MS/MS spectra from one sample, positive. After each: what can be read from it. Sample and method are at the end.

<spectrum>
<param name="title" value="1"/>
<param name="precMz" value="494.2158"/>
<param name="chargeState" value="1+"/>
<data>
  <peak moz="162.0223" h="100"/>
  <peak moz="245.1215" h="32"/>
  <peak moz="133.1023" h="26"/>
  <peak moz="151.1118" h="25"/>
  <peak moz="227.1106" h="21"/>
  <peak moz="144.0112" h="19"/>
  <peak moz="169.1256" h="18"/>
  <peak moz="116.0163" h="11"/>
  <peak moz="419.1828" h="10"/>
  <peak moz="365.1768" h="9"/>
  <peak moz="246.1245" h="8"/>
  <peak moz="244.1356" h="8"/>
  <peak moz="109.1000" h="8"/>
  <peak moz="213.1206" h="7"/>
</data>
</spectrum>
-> Ion C20H36N3O9S+, likely [M+H]+ of C20H35N3O9S; structure open. Likely class: Carboxylic acids and derivatives. Estimated probability 0.92. RT 174 s.
Candidates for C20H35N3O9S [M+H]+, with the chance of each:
- NC(CCC(=O)NC(CSC(CCCCCCCO)CC(=O)O)C(=O)NCC(=O)O)C(=O)O (in silico): 18%
- none of these: 82%
Annotated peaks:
- 116.0163 C4H6NOS+
- 133.1023 C10H13+
- 144.0112 C5H6NO2S+
- 151.1118 C10H15O+
- 162.0223 C5H8NO3S+
- 227.1106 C12H19O2S+
- 244.1356 C12H22NO2S+
- 245.1215 C12H21O3S+

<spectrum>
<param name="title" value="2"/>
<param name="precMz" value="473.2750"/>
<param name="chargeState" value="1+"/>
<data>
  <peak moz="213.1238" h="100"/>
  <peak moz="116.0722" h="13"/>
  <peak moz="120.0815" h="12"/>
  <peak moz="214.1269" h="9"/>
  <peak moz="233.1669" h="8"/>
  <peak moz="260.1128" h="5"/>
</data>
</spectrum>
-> Ion formula C25H37N4O5+; adduct and structure open. Likely class: Polypeptides. Estimated probability 0.98. RT 180 s.
Annotated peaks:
- 120.0815 C8H10N+
- 213.1238 C10H17N2O3+

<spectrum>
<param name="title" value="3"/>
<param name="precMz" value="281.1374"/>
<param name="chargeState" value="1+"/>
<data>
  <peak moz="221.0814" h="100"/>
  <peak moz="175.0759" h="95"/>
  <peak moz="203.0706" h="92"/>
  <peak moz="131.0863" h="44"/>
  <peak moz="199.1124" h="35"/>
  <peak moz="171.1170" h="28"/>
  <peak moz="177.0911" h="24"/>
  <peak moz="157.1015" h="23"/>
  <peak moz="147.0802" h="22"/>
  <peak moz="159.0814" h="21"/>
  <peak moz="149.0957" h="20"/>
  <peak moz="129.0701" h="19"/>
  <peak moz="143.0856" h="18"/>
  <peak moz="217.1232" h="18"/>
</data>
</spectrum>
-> Ion formula C15H21O5+; adduct and structure open. Likely class: Prenol lipids. Estimated probability 1.00. RT 188 s.
Annotated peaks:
- 129.0701 C10H9+
- 131.0863 C10H11+
- 143.0856 C11H11+
- 147.0802 C10H11O+
- 149.0957 C10H13O+
- 157.1015 C12H13+
- 159.0814 C11H11O+
- 171.1170 C13H15+
- 175.0759 C11H11O2+
- 177.0911 C11H13O2+
- 199.1124 C14H15O+ (CH6O4 lost)
- 203.0706 C12H11O3+ (C3H10O2 lost)
- 217.1232 C14H17O2+ (CH2O2 + H2O lost)
- 221.0814 C12H13O4+ (C3H8O lost)

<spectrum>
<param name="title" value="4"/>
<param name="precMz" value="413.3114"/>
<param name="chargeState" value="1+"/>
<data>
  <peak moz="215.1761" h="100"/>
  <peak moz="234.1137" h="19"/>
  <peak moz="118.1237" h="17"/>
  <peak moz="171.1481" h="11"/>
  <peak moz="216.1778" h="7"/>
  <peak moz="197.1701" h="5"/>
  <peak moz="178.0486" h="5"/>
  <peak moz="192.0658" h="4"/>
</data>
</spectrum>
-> Ion C21H41N4O4+, likely [M+H]+ of C21H40N4O4; structure open. Estimated probability 0.95. RT 200 s.
Annotated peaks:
- 118.1237 C6H16NO+
- 192.0658 C10H10NO3+
- 215.1761 C11H23N2O2+

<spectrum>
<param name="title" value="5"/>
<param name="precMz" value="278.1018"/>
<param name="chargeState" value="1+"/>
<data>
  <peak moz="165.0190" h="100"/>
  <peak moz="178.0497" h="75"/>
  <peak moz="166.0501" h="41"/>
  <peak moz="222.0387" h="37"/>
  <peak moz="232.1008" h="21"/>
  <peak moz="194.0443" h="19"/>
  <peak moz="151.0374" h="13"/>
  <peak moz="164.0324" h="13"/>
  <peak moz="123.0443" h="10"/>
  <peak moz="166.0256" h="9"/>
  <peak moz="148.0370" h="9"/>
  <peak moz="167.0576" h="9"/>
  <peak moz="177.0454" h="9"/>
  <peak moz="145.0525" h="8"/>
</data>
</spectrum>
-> Ion formula C14H16NO5+; adduct and structure open. Estimated probability 0.99. RT 220 s.
Annotated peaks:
- 123.0443 C7H7O2+
- 165.0190 C8H5O4+
- 166.0501 C8H8NO3+
- 178.0497 C9H8NO3+
- 194.0443 C9H8NO4+ (C5H8O lost)

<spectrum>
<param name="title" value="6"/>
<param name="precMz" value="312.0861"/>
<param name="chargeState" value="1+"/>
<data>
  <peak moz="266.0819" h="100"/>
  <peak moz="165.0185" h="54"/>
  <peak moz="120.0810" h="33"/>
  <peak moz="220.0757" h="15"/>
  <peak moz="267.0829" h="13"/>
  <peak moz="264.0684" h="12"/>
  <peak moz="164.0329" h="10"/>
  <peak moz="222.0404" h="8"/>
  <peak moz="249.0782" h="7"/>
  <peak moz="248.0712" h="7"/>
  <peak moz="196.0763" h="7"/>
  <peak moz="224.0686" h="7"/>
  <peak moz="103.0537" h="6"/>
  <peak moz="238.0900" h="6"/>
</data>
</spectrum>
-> Ion formula C17H14NO5+; adduct and structure open. Estimated probability 0.97. RT 225 s.
Annotated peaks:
- 103.0537 C8H7+
- 165.0185 C8H5O4+
- 196.0763 C13H10NO+
- 220.0757 C15H10NO+ (C2H4O4 lost)
- 222.0404 C10H8NO5+ (C7H6 lost)
- 248.0712 C16H10NO2+ (CH2O2 + H2O lost)
- 266.0819 C16H12NO3+ (CH2O2 lost)

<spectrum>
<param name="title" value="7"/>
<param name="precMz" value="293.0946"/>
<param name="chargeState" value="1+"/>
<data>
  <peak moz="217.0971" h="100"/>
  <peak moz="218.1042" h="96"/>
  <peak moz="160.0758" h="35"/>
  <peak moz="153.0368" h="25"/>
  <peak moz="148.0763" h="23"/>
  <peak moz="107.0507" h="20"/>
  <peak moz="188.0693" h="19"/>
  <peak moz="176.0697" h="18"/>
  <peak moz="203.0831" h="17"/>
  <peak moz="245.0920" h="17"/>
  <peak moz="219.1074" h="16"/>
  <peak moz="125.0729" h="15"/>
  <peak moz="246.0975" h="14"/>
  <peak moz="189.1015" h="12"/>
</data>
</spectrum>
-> Ion C14H17N2O3S+, likely [M+H]+ of C14H16N2O3S; structure open. Likely class: Carboxylic acids and derivatives. Estimated probability 0.99. RT 228 s.
Candidates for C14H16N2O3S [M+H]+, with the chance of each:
- CSC1C(=O)N(C)C(=Cc2ccc(O)cc2)C(=O)N1C (in silico): 19%
- none of these: 81%
Annotated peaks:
- 148.0763 C9H10NO+
- 153.0368 C8H9OS+
- 160.0758 C10H10NO+
- 217.0971 C12H13N2O2+ (C2H4OS lost)
- 218.1042 C12H14N2O2+•
- 245.0920 C13H13N2O3+ (CH4S lost)

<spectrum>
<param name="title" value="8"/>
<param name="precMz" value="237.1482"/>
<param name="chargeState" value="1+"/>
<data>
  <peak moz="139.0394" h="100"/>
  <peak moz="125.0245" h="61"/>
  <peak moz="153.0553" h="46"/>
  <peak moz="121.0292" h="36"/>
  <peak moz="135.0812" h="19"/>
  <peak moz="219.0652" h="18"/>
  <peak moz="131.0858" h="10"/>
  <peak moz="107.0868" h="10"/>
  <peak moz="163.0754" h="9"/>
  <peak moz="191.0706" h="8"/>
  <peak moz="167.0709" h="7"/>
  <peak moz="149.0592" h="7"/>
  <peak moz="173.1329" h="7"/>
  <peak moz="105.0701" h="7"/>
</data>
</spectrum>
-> Ion C14H21O3+, likely [M+H]+ of C14H20O3; structure open. Estimated probability 0.96. RT 232 s.
Candidates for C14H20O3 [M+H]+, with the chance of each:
- 3-[(E)-dec-1-enyl]furan-2,5-dione, CCCCCCCCC=CC1=CC(=O)OC1=O: 19%
- 3-(8-methylnon-1-enyl)furan-2,5-dione, CC(C)CCCCCC=CC1=CC(=O)OC1=O: 4%
- none of these: 77%
Annotated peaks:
- 105.0701 C8H9+
- 121.0292 C7H5O2+
- 125.0245 C6H5O3+
- 131.0858 C10H11+
- 135.0812 C9H11O+
- 139.0394 C7H7O3+ (C7H14 lost)
- 149.0592 C9H9O2+ (C5H12O lost)
- 153.0553 C8H9O3+ (C6H12 lost)
- 163.0754 C10H11O2+ (C4H10O lost)
- 167.0709 C9H11O3+ (C5H10 lost)
- 173.1329 C13H17+ (CH2O2 + H2O lost)

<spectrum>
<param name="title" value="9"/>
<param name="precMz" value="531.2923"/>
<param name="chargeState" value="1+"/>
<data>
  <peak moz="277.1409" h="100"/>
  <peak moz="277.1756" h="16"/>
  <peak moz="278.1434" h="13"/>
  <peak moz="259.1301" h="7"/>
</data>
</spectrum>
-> Ion formula C28H44NaO8+; adduct and structure open. Estimated probability 0.99. RT 233 s.
Annotated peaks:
- 259.1301 C14H20NaO3+
- 277.1409 C14H22NaO4+

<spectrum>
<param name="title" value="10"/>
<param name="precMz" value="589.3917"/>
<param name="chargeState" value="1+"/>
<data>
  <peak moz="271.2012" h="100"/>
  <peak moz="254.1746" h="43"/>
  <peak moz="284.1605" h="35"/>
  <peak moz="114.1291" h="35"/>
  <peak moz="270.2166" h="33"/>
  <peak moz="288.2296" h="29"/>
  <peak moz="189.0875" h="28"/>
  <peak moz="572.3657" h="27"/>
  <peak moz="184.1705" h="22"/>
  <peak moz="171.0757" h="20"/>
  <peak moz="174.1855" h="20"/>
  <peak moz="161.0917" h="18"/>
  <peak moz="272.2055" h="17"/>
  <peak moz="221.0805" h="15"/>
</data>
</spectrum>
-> Ion C27H53N6O8+, likely [M+H]+ of C27H52N6O8; structure open. Likely class: Carboxylic acids and derivatives. Estimated probability 0.92. RT 250 s.
Annotated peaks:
- 161.0917 C6H13N2O3+
- 171.0757 C5H9N5O2+•
- 174.1855 C10H24NO+
- 184.1705 C11H22NO+
- 189.0875 C7H13N2O4+
- 221.0805 C12H13O4+
- 254.1746 C14H24NO3+
- 271.2012 C14H27N2O3+
- 284.1605 C13H22N3O4+
- 288.2296 C14H30N3O3+
- 572.3657 C27H50N5O8+ (NH3 lost)

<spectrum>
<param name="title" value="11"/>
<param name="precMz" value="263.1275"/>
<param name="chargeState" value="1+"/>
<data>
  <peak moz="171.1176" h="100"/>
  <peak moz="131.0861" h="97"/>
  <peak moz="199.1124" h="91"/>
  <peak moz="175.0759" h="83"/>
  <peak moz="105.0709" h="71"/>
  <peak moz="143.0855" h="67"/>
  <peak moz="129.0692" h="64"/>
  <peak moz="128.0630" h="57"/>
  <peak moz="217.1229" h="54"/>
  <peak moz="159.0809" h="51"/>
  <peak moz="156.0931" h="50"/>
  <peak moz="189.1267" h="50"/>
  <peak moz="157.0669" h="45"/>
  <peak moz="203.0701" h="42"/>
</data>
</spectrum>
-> Ion formula C15H19O4+; adduct and structure open. Estimated probability 1.00. RT 251 s.
Annotated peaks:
- 105.0709 C8H9+
- 128.0630 C10H8+•
- 129.0692 C10H9+
- 131.0861 C10H11+
- 143.0855 C11H11+
- 156.0931 C12H12+•
- 159.0809 C11H11O+
- 171.1176 C13H15+ (C2H4O4 lost)
- 175.0759 C11H11O2+ (C4H8O2 lost)
- 189.1267 C13H17O+ (C2H2O3 lost)
- 199.1124 C14H15O+ (CH2O2 + H2O lost)
- 203.0701 C12H11O3+ (C3H8O lost)
- 217.1229 C14H17O2+ (CH2O2 lost)

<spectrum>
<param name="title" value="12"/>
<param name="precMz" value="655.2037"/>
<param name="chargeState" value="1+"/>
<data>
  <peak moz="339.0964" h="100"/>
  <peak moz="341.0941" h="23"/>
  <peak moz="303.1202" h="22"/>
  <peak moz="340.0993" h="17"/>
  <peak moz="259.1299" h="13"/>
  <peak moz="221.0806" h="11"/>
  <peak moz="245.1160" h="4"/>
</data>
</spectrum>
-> Ion formula C30H42Cl2NaO10+; adduct and structure open. Estimated probability 0.90. RT 256 s.
Annotated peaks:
- 221.0806 C12H13O4+
- 245.1160 C13H18NaO3+
- 259.1299 C14H20NaO3+
- 339.0964 C15H21ClNaO5+

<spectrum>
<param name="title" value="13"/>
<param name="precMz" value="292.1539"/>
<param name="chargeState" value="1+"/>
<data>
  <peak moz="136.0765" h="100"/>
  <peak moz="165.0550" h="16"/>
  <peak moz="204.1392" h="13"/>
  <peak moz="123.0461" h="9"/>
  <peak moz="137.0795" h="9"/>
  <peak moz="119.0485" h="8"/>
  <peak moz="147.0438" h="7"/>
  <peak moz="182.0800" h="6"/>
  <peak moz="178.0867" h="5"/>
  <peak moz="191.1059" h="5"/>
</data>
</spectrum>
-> Ion C16H22NO4+, likely [M+H]+ of C16H21NO4; structure open. Likely class: Carboxylic acids and derivatives. Estimated probability 0.99. RT 263 s.
Candidates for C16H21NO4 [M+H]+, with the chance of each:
- Tyrosine, N-acetyl-O-(3-methyl-2-butenyl)-, CC(=O)NC(Cc1ccc(OCC=C(C)C)cc1)C(=O)O: 45%
- CCCCC=CC(=O)NC(Cc1ccc(O)cc1)C(=O)O (in silico): 5%
- none of these: 50%
Annotated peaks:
- 119.0485 C8H7O+
- 136.0765 C8H10NO+
- 147.0438 C9H7O2+
- 165.0550 C9H9O3+
- 178.0867 C10H12NO2+
- 191.1059 C12H15O2+
- 204.1392 C13H18NO+ (C3H4O3 lost)

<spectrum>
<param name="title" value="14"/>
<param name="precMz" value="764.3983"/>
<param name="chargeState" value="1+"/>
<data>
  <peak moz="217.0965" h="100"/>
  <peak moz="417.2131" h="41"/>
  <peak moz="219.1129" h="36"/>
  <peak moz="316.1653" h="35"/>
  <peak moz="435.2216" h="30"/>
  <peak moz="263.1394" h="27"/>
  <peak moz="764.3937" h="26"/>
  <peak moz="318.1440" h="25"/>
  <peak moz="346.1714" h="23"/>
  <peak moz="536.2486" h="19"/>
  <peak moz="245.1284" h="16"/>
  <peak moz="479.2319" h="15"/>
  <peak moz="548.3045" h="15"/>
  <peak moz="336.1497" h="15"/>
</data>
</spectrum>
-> Ion C39H54N7O9+, likely [M+H]+ of C39H53N7O9; structure open. Likely class: Carboxylic acids and derivatives. Estimated probability 0.87. RT 265 s.
Candidates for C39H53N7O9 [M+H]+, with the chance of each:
- Talaromin A, CCC(C)C1NC(=O)C(C)NC(=O)C(C(C)O)NC(=O)C(Cc2ccc(O)cc2)NC(=O)C(C(C)C)NC(=O)c2ccccc2NC(=O)C2CCCN2C1=O: 14%
- none of these: 86%
Annotated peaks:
- 219.1129 C12H15N2O2+
- 245.1284 C14H17N2O2+
- 263.1394 C14H19N2O3+
- 316.1653 C17H22N3O3+
- 346.1714 C13H24N5O6+
- 435.2216 C16H31N6O8+
- 764.3937 precursor

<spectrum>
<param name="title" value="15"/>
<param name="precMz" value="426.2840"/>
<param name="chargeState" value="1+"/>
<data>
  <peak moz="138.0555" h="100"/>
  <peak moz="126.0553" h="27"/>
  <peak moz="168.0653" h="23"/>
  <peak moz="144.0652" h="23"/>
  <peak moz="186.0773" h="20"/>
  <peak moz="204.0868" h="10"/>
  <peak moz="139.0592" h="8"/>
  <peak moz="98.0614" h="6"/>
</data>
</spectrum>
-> Ion formula C23H40NO6+; adduct and structure open. Likely class: Organooxygen compounds. Estimated probability 0.99. RT 307 s.
Annotated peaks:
- 126.0553 C6H8NO2+
- 138.0555 C7H8NO2+
- 144.0652 C6H10NO3+
- 168.0653 C8H10NO3+
- 186.0773 C8H12NO4+
- 204.0868 C8H14NO5+

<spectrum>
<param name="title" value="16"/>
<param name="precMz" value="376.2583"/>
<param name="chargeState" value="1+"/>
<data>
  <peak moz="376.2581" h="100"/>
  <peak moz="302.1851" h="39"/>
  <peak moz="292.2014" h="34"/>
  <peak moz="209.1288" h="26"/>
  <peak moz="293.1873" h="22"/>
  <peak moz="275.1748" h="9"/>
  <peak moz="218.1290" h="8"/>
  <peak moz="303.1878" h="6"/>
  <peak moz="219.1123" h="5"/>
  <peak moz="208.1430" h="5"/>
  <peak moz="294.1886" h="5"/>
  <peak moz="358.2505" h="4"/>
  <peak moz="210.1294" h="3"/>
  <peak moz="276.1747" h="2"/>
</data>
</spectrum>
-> Ion formula C21H34N3O3+; adduct and structure open. Likely class: Benzene and substituted derivatives. Estimated probability 0.94. RT 313 s.
Annotated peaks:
- 209.1288 C11H17N2O2+
- 218.1290 C12H16N3O+
- 219.1123 C12H15N2O2+
- 275.1748 C16H23N2O2+
- 276.1747 C20H22N+
- 292.2014 C16H26N3O2+ (C5H8O lost)
- 293.1873 C16H25N2O3+ (C5H9N lost)
- 302.1851 C17H24N3O2+ (C4H10O lost)
- 358.2505 C21H32N3O2+ (H2O lost)
- 376.2581 precursor

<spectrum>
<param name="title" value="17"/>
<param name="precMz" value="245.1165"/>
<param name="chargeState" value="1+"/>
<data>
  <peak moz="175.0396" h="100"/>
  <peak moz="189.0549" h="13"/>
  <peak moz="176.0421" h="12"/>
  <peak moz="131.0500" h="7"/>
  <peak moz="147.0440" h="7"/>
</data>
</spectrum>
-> Ion formula C15H17O3+; adduct and structure open. Likely class: Coumarins and derivatives. Estimated probability 1.00. RT 331 s.
Annotated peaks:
- 131.0500 C9H7O+
- 147.0440 C9H7O2+ (C6H10O lost)
- 175.0396 C10H7O3+ (C5H10 lost)
- 189.0549 C11H9O3+ (C4H8 lost)

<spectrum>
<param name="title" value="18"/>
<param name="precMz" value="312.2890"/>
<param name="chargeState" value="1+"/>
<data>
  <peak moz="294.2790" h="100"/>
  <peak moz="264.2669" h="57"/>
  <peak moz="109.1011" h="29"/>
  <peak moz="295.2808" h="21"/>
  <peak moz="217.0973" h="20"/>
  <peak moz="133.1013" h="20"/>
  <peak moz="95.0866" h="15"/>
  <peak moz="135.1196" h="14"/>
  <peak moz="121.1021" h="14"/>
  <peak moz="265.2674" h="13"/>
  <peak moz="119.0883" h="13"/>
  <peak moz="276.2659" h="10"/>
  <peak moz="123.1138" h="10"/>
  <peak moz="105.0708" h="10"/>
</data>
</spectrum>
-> Ion formula C19H38NO2+; adduct and structure open. Estimated probability 1.00. RT 337 s.
Annotated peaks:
- 95.0866 C7H11+
- 105.0708 C8H9+
- 109.1011 C8H13+
- 121.1021 C9H13+
- 133.1013 C10H13+
- 294.2790 C19H36NO+ (H2O lost)

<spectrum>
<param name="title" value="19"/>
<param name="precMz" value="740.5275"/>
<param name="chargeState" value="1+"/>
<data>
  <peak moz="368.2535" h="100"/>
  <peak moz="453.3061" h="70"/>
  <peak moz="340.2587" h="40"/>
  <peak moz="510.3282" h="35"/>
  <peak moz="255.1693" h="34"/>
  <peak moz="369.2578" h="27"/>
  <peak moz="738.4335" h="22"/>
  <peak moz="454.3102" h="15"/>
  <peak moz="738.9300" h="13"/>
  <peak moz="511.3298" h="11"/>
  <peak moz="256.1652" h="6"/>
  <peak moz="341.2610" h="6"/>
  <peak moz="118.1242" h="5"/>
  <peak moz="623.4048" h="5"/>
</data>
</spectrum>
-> Ion C37H70N7O8+, likely [M+H]+ of C37H69N7O8; structure open. Likely class: Polypeptides. Estimated probability 0.91. RT 351 s.
Annotated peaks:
- 255.1693 C11H21N5O2+•
- 256.1652 C12H22N3O3+
- 623.4048 C32H55N4O8+

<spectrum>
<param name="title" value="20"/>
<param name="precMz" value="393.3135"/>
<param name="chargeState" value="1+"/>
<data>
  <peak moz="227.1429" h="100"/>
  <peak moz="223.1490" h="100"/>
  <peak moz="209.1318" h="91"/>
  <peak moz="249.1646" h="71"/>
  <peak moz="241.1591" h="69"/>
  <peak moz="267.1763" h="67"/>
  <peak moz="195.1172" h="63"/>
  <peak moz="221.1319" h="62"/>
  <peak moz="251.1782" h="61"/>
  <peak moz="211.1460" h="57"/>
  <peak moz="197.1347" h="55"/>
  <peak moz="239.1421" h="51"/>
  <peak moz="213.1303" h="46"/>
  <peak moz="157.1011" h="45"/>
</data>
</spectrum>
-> Best ion formula, uncertain: C28H41O+. Estimated probability 0.80. RT 456 s.
Annotated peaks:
- 157.1011 C12H13+
- 195.1172 C15H15+
- 209.1318 C16H17+
- 221.1319 C17H17+
- 223.1490 C17H19+
- 227.1429 C16H19O+
- 239.1421 C17H19O+
- 241.1591 C17H21O+
- 249.1646 C19H21+
- 267.1763 C19H23O+

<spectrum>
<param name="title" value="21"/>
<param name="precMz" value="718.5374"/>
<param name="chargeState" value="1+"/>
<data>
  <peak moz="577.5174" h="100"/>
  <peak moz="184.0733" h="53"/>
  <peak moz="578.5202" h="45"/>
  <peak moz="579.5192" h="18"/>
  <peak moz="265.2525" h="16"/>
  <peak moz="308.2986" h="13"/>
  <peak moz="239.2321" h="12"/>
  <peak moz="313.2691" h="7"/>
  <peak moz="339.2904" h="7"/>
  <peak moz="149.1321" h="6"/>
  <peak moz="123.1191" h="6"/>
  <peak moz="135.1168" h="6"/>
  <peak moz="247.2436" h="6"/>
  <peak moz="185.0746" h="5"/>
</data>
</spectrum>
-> Ion formula C39H77NO8P+; adduct and structure open. Likely class: Glycerophospholipids. Estimated probability 1.00. RT 456 s.
Annotated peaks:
- 135.1168 C10H15+
- 149.1321 C11H17+
- 184.0733 C5H15NO4P+
- 247.2436 C18H31+
- 265.2525 C18H33O+
- 339.2904 C21H39O3+
- 577.5174 C37H69O4+

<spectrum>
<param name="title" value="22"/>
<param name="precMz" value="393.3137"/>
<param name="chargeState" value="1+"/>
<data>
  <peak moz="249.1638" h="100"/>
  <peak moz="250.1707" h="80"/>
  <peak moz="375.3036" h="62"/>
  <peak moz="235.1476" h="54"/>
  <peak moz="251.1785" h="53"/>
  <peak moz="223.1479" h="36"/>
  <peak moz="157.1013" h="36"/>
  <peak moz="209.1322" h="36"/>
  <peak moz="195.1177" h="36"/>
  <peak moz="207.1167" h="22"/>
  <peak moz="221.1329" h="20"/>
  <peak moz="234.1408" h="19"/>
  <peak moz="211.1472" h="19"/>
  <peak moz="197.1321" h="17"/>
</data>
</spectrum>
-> Best ion formula, uncertain: C28H41O+. Estimated probability 0.86. RT 477 s.
Annotated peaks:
- 157.1013 C12H13+
- 195.1177 C15H15+
- 197.1321 C15H17+
- 207.1167 C16H15+
- 209.1322 C16H17+
- 221.1329 C17H17+
- 223.1479 C17H19+
- 234.1408 C18H18+•
- 235.1476 C18H19+
- 249.1638 C19H21+
- 250.1707 C19H22+•
- 251.1785 C19H23+
- 375.3036 C28H39+ (H2O lost)

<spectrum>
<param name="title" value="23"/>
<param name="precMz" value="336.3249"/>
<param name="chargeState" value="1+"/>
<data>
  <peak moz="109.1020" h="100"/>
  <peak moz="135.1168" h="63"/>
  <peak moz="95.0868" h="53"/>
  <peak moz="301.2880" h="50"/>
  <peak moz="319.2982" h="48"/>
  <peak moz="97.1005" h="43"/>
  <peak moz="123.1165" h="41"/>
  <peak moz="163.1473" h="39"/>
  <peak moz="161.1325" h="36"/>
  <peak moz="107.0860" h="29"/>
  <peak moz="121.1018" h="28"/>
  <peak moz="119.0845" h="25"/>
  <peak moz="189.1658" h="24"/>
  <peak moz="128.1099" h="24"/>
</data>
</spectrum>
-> Ion formula C22H42NO+; adduct and structure open. Estimated probability 0.95. RT 480 s.
Annotated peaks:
- 97.1005 C7H13+
- 107.0860 C8H11+
- 109.1020 C8H13+
- 121.1018 C9H13+
- 123.1165 C9H15+
- 135.1168 C10H15+
- 161.1325 C12H17+
- 301.2880 C22H37+ (H2O + NH3 lost)

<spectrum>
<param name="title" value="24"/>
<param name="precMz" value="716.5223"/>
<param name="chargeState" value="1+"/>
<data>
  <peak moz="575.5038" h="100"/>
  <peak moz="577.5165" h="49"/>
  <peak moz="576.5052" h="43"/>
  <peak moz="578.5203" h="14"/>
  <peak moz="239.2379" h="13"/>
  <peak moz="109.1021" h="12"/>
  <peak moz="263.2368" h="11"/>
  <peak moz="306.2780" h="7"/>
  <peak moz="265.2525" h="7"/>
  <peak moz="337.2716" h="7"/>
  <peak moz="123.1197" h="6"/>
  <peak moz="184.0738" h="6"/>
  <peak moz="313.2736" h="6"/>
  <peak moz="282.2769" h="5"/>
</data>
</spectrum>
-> Ion formula C39H75NO8P+; adduct and structure open. Likely class: Glycerophospholipids. Estimated probability 1.00. RT 484 s.
Annotated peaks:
- 109.1021 C8H13+
- 184.0738 C5H15NO4P+
- 239.2379 C16H31O+
- 263.2368 C18H31O+
- 265.2525 C18H33O+
- 306.2780 C20H36NO+
- 313.2736 C19H37O3+
- 575.5038 C37H67O4+

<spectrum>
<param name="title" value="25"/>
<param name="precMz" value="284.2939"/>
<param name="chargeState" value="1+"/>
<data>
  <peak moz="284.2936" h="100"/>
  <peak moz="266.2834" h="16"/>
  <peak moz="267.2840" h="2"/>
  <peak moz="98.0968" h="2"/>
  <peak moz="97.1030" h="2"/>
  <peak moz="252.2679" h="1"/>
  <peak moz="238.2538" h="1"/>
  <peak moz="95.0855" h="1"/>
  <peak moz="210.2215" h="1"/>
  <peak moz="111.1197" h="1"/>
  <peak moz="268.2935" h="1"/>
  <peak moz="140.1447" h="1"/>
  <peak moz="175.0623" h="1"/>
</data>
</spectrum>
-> Ion C18H38NO+, likely [M+H]+ of C18H37NO; structure open. Estimated probability 0.96. RT 506 s.
Candidates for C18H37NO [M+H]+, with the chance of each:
- N-octadecylidenehydroxylamine, CCCCCCCCCCCCCCCCCC=NO: 32%
- N-octadecan-2-ylidenehydroxylamine, CCCCCCCCCCCCCCCCC(C)=NO: 13%
- none of these: 55%
Annotated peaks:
- 95.0855 C7H11+
- 98.0968 C6H12N+
- 210.2215 C14H28N+ (C4H10O lost)
- 238.2538 C16H32N+ (C2H6O lost)
- 252.2679 C17H34N+ (CH4O lost)
- 266.2834 C18H36N+ (H2O lost)
- 284.2936 precursor

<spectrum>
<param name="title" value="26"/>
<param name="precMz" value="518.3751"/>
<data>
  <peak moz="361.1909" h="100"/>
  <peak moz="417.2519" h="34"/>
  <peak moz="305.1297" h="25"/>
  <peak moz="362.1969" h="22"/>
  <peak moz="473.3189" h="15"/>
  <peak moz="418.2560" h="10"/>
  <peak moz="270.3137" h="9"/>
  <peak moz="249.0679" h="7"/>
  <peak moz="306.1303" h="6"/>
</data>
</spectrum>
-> No annotation. RT 508 s.

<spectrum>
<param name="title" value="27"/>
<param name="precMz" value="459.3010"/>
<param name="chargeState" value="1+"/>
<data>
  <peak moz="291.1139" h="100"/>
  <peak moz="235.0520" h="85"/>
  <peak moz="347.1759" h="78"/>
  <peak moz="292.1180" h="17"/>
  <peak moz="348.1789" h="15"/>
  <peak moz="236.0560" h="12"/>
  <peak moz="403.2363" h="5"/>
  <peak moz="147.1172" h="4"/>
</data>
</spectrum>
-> Ion C28H44O3P+, likely [M+H]+ of C28H43O3P; structure open. Likely class: Benzene and substituted derivatives. Estimated probability 0.91. RT 511 s.
Candidates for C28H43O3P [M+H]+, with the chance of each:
- bis(2,4-ditert-butylphenyl) hydrogen phosphite, CC(C)(C)c1ccc(OP(O)Oc2ccc(C(C)(C)C)cc2C(C)(C)C)c(C(C)(C)C)c1: 49%
- bis(3,5-ditert-butylphenyl) hydrogen phosphite, CC(C)(C)c1cc(OP(O)Oc2cc(C(C)(C)C)cc(C(C)(C)C)c2)cc(C(C)(C)C)c1: 3%
- bis(3,4-ditert-butylphenyl) hydrogen phosphite, CC(C)(C)c1ccc(OP(O)Oc2ccc(C(C)(C)C)c(C(C)(C)C)c2)cc1C(C)(C)C: 3%
- none of these: 45%
Annotated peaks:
- 147.1172 C11H15+
- 235.0520 C12H12O3P+
- 291.1139 C16H20O3P+
- 347.1759 C20H28O3P+

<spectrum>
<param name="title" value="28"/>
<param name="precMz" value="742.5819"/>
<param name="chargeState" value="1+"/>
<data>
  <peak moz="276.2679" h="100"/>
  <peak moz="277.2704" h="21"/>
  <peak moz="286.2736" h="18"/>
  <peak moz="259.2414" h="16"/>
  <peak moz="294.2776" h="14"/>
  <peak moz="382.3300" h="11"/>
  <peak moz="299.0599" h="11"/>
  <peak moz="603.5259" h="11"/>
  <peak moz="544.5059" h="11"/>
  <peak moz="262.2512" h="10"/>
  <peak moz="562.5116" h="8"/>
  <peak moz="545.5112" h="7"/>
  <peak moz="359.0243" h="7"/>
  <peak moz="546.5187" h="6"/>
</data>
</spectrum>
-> Lipid HexCer 36:2;O3 (C42H79NO9, [M+H]+); chains and positions are not fixed. Estimated probability 0.94. RT 542 s.
Annotated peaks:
- 259.2414 C19H31+
- 276.2679 C19H34N+
- 286.2736 C17H36NO2+
- 545.5112 C40H65+
- 603.5259 C38H69NO4+•

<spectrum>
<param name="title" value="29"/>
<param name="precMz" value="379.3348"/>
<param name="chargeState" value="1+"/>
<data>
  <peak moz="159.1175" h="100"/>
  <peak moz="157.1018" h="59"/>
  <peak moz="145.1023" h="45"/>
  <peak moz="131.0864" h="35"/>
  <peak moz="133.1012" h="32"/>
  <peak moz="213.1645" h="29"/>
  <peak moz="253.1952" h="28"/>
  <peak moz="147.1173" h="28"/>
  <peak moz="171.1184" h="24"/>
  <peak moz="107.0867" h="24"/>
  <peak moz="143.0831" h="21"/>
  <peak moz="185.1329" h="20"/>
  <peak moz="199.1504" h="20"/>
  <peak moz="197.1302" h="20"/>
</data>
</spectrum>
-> Ion formula C28H43+; adduct and structure open. Likely class: Steroids and steroid derivatives. Estimated probability 0.96. RT 551 s.
Annotated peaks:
- 107.0867 C8H11+
- 131.0864 C10H11+
- 133.1012 C10H13+
- 145.1023 C11H13+
- 147.1173 C11H15+
- 157.1018 C12H13+
- 159.1175 C12H15+
- 185.1329 C14H17+
- 213.1645 C16H21+
- 253.1952 C19H25+

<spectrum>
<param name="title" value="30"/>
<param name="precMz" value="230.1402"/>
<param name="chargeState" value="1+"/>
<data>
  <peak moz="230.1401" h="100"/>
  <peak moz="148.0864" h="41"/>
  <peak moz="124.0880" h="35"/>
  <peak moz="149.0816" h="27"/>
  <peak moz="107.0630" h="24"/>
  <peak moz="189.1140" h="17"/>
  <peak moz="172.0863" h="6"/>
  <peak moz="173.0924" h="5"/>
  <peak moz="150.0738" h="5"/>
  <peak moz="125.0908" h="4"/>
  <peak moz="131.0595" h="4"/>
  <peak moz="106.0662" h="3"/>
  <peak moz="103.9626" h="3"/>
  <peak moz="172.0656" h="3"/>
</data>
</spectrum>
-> Ion formula C12H16N5+; adduct and structure open. Likely class: Diazines. Estimated probability 1.00. RT 737 s.
Annotated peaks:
- 106.0662 C7H8N+
- 124.0880 C6H10N3+
- 148.0864 C8H10N3+ (C4H6N2 lost)
- 149.0816 C7H9N4+ (C5H7N lost)
- 172.0863 C10H10N3+ (C2H6N2 lost)
- 189.1140 C10H13N4+ (C2H3N lost)
- 230.1401 precursor

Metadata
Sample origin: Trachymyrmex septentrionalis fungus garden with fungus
Instrument: maXis
Sample: material: fungus garden; method: C18 reverse phase, ESI positive, maXis Q-TOF; strain: JKS1884; extract: dichloromethane-methanol 2:1
Dataset: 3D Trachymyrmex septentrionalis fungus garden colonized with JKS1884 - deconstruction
